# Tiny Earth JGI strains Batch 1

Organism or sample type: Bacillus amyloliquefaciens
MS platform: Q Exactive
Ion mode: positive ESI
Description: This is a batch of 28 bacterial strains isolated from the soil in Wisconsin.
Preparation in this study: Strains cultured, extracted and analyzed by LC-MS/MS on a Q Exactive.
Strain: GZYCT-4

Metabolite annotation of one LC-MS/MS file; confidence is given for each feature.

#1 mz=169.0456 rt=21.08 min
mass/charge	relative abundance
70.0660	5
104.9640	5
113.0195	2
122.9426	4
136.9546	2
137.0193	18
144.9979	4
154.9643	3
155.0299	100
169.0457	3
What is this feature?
Unknown.

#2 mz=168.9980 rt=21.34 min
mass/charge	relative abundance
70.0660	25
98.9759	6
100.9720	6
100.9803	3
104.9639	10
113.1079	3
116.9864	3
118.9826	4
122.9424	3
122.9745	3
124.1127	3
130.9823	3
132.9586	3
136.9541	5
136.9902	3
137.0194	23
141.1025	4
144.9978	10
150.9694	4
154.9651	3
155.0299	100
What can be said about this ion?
No confident match or formula.

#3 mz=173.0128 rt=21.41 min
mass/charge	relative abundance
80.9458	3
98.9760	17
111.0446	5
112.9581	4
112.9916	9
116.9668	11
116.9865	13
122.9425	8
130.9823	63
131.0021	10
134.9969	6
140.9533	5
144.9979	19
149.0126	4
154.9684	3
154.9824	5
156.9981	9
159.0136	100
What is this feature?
Unknown.

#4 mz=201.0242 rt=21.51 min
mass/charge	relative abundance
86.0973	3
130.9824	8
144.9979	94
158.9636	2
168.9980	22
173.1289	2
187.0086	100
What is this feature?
Unassigned.

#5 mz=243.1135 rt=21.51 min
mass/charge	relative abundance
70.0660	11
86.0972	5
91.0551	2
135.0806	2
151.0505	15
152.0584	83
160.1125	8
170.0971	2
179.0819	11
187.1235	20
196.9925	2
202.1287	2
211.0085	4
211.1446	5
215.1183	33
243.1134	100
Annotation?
The ion is C14H15N2O2+. (p = 1.00).
Peak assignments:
- m/z 243.1134 C14H15N2O2+ (precursor)
- m/z 215.1183 C13H15N2O+ (CO lost)
- m/z 187.1235 C12H15N2+ (C2O2 lost)
- m/z 179.0819 C9H11N2O2+ (C5H4 lost)
- m/z 160.1125 C11H14N+ (C3HNO2 lost)
- m/z 152.0584 C7H8N2O2+•
- m/z 151.0505 C7H7N2O2+ (C7H8 lost)
- m/z 70.0660 C4H8N+
Candidates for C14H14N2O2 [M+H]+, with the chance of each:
- cyclo(6,7-en-Pro-Phe), O=C1NC(Cc2ccccc2)C(=O)N2CCC=C12 (0.32)
- none of these (0.68)

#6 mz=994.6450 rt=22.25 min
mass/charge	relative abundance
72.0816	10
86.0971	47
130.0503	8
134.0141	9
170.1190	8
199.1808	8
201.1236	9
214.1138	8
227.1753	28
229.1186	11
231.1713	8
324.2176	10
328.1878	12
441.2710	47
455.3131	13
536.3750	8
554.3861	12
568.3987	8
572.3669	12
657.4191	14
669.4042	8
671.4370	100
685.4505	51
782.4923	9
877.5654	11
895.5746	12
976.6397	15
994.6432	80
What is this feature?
Likely formula C50H87N7O13 ([M+H]+, ion C50H88N7O13+). Likely class: Peptidomimetics. (p = 0.97).
Peak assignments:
- m/z 994.6432 C50H88N7O13+ (precursor)
- m/z 976.6397 C50H86N7O12+ (H2O lost)
- m/z 877.5654 C45H77N6O11+
- m/z 554.3861 C34H52NO5+
- m/z 455.3131 C24H43N2O6+
- m/z 441.2710 C20H41O10+
- m/z 328.1878 C15H26N3O5+
- m/z 324.2176 C18H30NO4+
- m/z 231.1713 C11H23N2O3+
- m/z 229.1186 C10H17N2O4+
- m/z 201.1236 C9H17N2O3+
- m/z 199.1808 C11H23N2O+
- m/z 170.1190 C9H16NO2+
- m/z 130.0503 C5H8NO3+
- m/z 86.0971 C5H12N+
- m/z 72.0816 C4H10N+
Candidates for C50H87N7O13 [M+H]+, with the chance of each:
- CC(C)CCCCCCCC1CC(=O)NC(CCC(=O)O)C(=O)NC(CC(C)C)C(=O)NC(CC(C)C)C(=O)NC(C(C)C)C(=O)NC(CC(=O)O)C(=O)NC(CC(C)C)C(=O)NC(C(C)C)C(=O)O1 (0.44)
- CCCCCCCCCC1CC(=O)NC(CCC(=O)O)C(=O)NC(CC(C)C)C(=O)NC(CC(C)C)C(=O)NC(C(C)C)C(=O)NC(CC(=O)O)C(=O)NC(CC(C)C)C(=O)NC(CC(C)C)C(=O)O1 (0.11)
- CCC(C)CCCCCCC1CC(=O)NC(CCC(=O)O)C(=O)NC(CC(C)C)C(=O)NC(CC(C)C)C(=O)NC(C(C)C)C(=O)NC(CC(=O)O)C(=O)NC(CC(C)C)C(=O)NC(C(C)C)C(=O)O1 (0.08)
- Lipopeptide NO, CC(C)CCCCCCC1CC(=O)NC(CCC(=O)O)C(=O)NC(CC(C)C)C(=O)NC(CC(C)C)C(=O)NC(C(C)C)C(=O)NC(CC(=O)O)C(=O)NC(CC(C)C)C(=O)NC(CC(C)C)C(=O)O1 (0.06)
- none of these (0.31)
